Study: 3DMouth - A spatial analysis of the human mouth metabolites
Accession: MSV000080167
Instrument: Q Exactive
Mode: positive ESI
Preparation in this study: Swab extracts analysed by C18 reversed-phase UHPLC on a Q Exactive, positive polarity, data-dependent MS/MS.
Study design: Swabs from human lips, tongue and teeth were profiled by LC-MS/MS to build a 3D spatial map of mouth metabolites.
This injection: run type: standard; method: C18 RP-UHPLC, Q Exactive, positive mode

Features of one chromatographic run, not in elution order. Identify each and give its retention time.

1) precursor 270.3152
strong (>30%): 270.3150 [precursor]
medium (5-30%): 186.2214 [C12H28N+ (C6H12 lost)]
weak (<5%): 85.1015 [C6H13+ (C12H27N lost)] 102.1279 [C6H16N+ (C12H24 lost)] 184.2051 [C12H26N+ (C6H14 lost)] 187.2247
Annotation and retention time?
Composition C18H40N+; not identified further. Estimated probability 1.00. Eluted at 643 s.

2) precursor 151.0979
strong (>30%): 109.0763 [C6H9N2+ (CH2N2 lost)] 110.0715 [C5H8N3+ (C2H3N lost)] 111.0794 151.0975 [precursor]
medium (5-30%): 83.0609 [C4H7N2+ (C3H4N2 lost)] 95.0607 [C5H7N2+ (C2H4N2 lost)] 97.0764 [C5H9N2+ (C2H2N2 lost)] 111.0913 [C6H11N2+ (CN2 lost)] 112.0875 [C5H10N3+ (C2HN lost)] 122.0714 [C6H8N3+ (CH3N lost)] 124.0870 [C6H10N3+ (HCN lost)] 134.0711 [C7H8N3+ (NH3 lost)] 135.0914 136.0868
What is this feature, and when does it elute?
Composition C7H11N4+; not identified further. Estimated probability 0.99. Eluted at 620 s.

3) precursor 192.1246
strong (>30%): 109.0762 [C6H9N2+ (C3H5N3 lost)] 110.0715 [C5H8N3+ (C4H6N2 lost)] 112.0872 [C5H10N3+ (C4H4N2 lost)] 136.0867 [C7H10N3+ (C2H4N2 lost)] 149.0839 [C7H9N4+ (C2H5N lost)] 150.1044 [C8H12N3+ (CH2N2 lost)] 151.0975 [C7H11N4+ (C2H3N lost)] 192.1241 [precursor]
medium (5-30%): 83.0609 [C4H7N2+ (C5H7N3 lost)] 111.0797 111.0918 [C6H11N2+ (C3H3N3 lost)] 124.0870 [C6H10N3+ (C3H4N2 lost)] 134.0712 [C7H8N3+ (C2H6N2 lost)] 175.0978 [C9H11N4+ (NH3 lost)]
Which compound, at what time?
Composition C9H14N5+; not identified further. Estimated probability 0.96. Eluted at 572 s.

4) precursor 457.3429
strong (>30%): 120.9662 233.0909 [C8H19NaO4P+] 345.2158 [C16H35NaO4P+ (C8H16 lost)] 457.3403 [precursor]
medium (5-30%): 200.2403 234.0979 346.2194
weak (<5%): 119.0867 233.0696 251.1039
Annotation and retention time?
Level 2: Tris(2-ethylhexyl)phosphate | C24H51O4P | [M+Na]+ | CCCCC(CC)COP(=O)(OCC(CC)CCCC)OCC(CC)CCCC. Eluted at 582 s.

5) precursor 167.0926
strong (>30%): 125.0822 [C5H9N4+ (C2H2O lost)]
medium (5-30%): 109.0763 [C6H9N2+ (CH2N2O lost)] 111.0919 [C6H11N2+ (CN2O lost)] 124.0870 [C6H10N3+ (HNCO lost)] 126.0856 150.1024 167.0924 [precursor]
weak (<5%): 83.0609 85.0765 97.0763 98.0715 110.0717 122.0714 126.1024
Annotation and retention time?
C7H11N4O+; most likely C7H10N4O as [M+H]+. No structure assigned. Likely class: Organonitrogen compounds. Estimated probability 0.94. Eluted at 572 s.
Possible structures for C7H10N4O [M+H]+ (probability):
CC(=O)Nc1nc(C)nc(C)n1 (in silico), p=0.06
CC(=O)Nc1nnc(C)c(C)n1 (in silico), p=0.05
N-[6-(methylamino)pyrimidin-4-yl]acetamide, CNc1cc(NC(C)=O)ncn1, p=0.04
other, p=0.85

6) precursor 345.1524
strong (>30%): 345.1516 [precursor]
medium (5-30%): 155.0701 173.0813 [C8H13O4+ (C6H13NaO4 lost)]
weak (<5%): 81.0459 90.9778 109.0779 111.0452 [C6H7O2+] 112.0879 126.1036 136.0883 151.0880 152.0917 175.1003 215.0022
Identity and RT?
Composition C14H26NaO8+; not identified further. Another ion of the same compound would help confirm this. Estimated probability 0.96. Eluted at 617 s.

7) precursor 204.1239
strong (>30%): 122.0714 [C6H8N3+ (C4H6N2 lost)] 136.0869 [C7H10N3+ (C3H4N2 lost)] 163.0975 [C8H11N4+ (C2H3N lost)] 164.0950 [C7H10N5+ (C3H4 lost)] 204.1241 [precursor]
medium (5-30%): 95.0608 [C5H7N2+ (C5H7N3 lost)] 97.0764 [C5H9N2+ (C5H5N3 lost)] 109.0763 [C6H9N2+ (C4H5N3 lost)] 110.0716 [C5H8N3+ (C5H6N2 lost)] 124.0870 [C6H10N3+ (C4H4N2 lost)] 148.0867 [C8H10N3+ (C2H4N2 lost)] 161.0819 [C8H9N4+ (C2H5N lost)] 162.1046 [C9H12N3+ (CH2N2 lost)] 187.0977 [C10H11N4+ (NH3 lost)]
What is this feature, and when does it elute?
Composition C10H14N5+; not identified further. Estimated probability 1.00. Eluted at 601 s.

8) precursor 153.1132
strong (>30%): 110.0715 [C5H8N3+ (C2H5N lost)] 111.0918 [C6H11N2+ (CH2N2 lost)] 112.0872 [C5H10N3+ (C2H3N lost)] 153.1132 [precursor]
medium (5-30%): 83.0608 [C4H7N2+ (C3H6N2 lost)] 85.0765 [C4H9N2+ (C3H4N2 lost)] 89.0024 95.0607 [C5H7N2+ (C2H6N2 lost)] 97.0763 [C5H9N2+ (C2H4N2 lost)] 109.0763 [C6H9N2+ (CH4N2 lost)] 111.0798 113.1074 [C6H13N2+ (CN2 lost)] 114.1027 [C5H12N3+ (C2HN lost)] 136.0867 [C7H10N3+ (NH3 lost)]
Identity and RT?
Composition C7H13N4+; not identified further. Estimated probability 1.00. Eluted at 556 s.

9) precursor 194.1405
strong (>30%): 85.0765 [C4H9N2+ (C5H7N3 lost)] 97.0764 [C5H9N2+ (C4H7N3 lost)] 109.0763 [C6H9N2+ (C3H7N3 lost)] 110.0716 [C5H8N3+ (C4H8N2 lost)] 111.0918 [C6H11N2+ (C3H5N3 lost)] 112.0872 [C5H10N3+ (C4H6N2 lost)] 135.0439 136.0868 [C7H10N3+ (C2H6N2 lost)] 151.0974 [C7H11N4+ (C2H5N lost)] 152.1199 [C8H14N3+ (CH2N2 lost)] 153.1131 [C7H13N4+ (C2H3N lost)] 194.1425 [precursor]
medium (5-30%): 138.1024 [C7H12N3+ (C2H4N2 lost)] 177.1133
Identity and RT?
Composition C9H16N5+; not identified further. Estimated probability 1.00. Eluted at 561 s.

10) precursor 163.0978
strong (>30%): 81.0452 [C4H5N2+ (C4H6N2 lost)] 122.0714 [C6H8N3+ (C2H3N lost)] 123.0791 136.0868 [C7H10N3+ (HCN lost)] 163.0976 [precursor]
medium (5-30%): 82.0530 83.0608 [C4H7N2+ (C4H4N2 lost)] 95.0607 [C5H7N2+ (C3H4N2 lost)] 97.0764 [C5H9N2+ (C3H2N2 lost)] 121.0762 [C7H9N2+ (CH2N2 lost)] 123.0667 [C5H7N4+ (C3H4 lost)] 124.0873 [C6H10N3+ (C2HN lost)] 140.0816 148.0864
Annotation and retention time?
Composition C8H11N4+; not identified further. Estimated probability 1.00. Eluted at 577 s.

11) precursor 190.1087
strong (>30%): 148.0866 [C8H10N3+ (CH2N2 lost)] 149.0819 [C7H9N4+ (C2H3N lost)] 190.1082 [precursor]
medium (5-30%): 80.0500 [C5H6N+ (C4H6N4 lost)] 107.0607 [C6H7N2+ (C3H5N3 lost)] 108.0560 [C5H6N3+ (C4H6N2 lost)] 109.0763 [C6H9N2+ (C3H3N3 lost)] 110.0715 [C5H8N3+ (C4H4N2 lost)] 122.0714 [C6H8N3+ (C3H4N2 lost)] 124.0870 [C6H10N3+ (C3H2N2 lost)] 150.0893 150.1024 [C8H12N3+ (CN2 lost)] 163.0974 [C8H11N4+ (HCN lost)] 173.0820 [C9H9N4+ (NH3 lost)]
What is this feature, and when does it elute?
Composition C9H12N5+; not identified further. Estimated probability 0.97. Eluted at 576 s.

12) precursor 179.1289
strong (>30%): 95.0607 [C5H7N2+ (C4H8N2 lost)] 97.0763 [C5H9N2+ (C4H6N2 lost)] 116.9720 119.0492 136.0869 [C7H10N3+ (C2H5N lost)] 137.0820 [C6H9N4+ (C3H6 lost)] 138.1023 [C7H12N3+ (C2H3N lost)] 139.0976 [C6H11N4+ (C3H4 lost)] 179.1304 [precursor]
medium (5-30%): 110.0715 [C5H8N3+ (C4H7N lost)] 111.0918 [C6H11N2+ (C3H4N2 lost)] 111.9686 112.0872 [C5H10N3+ (C4H5N lost)] 139.9877
Which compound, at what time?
Composition C9H15N4+; not identified further. Estimated probability 1.00. Eluted at 536 s.

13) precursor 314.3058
strong (>30%): 268.2994 [C18H38N+ (CH2O2 lost)] 314.3047 [precursor]
medium (5-30%): 269.3034
weak (<5%): 83.0616 89.0611 103.0768 [C5H11O2+] 128.1441 133.0874 151.0989 184.2081 [C12H26N+ (C7H14O2 lost)] 186.2230 198.2231 286.1112 297.1952
What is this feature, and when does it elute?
C19H40NO2+; most likely C19H39NO2 as [M+H]+. No structure assigned. Estimated probability 0.93. Eluted at 645 s.
Possible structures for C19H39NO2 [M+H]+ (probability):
CCCCCCCCCCCCCNC(C(=O)O)C(C)CC, p=0.13
CCCCCCCCCCCCNC(CCCCC)C(=O)O (in silico), p=0.04
CCCCCCCCCCCC(NCCCCCC)C(=O)O (in silico), p=0.04
2-(heptadecylamino)acetic acid, CCCCCCCCCCCCCCCCCNCC(=O)O, p=0.03
other, p=0.76
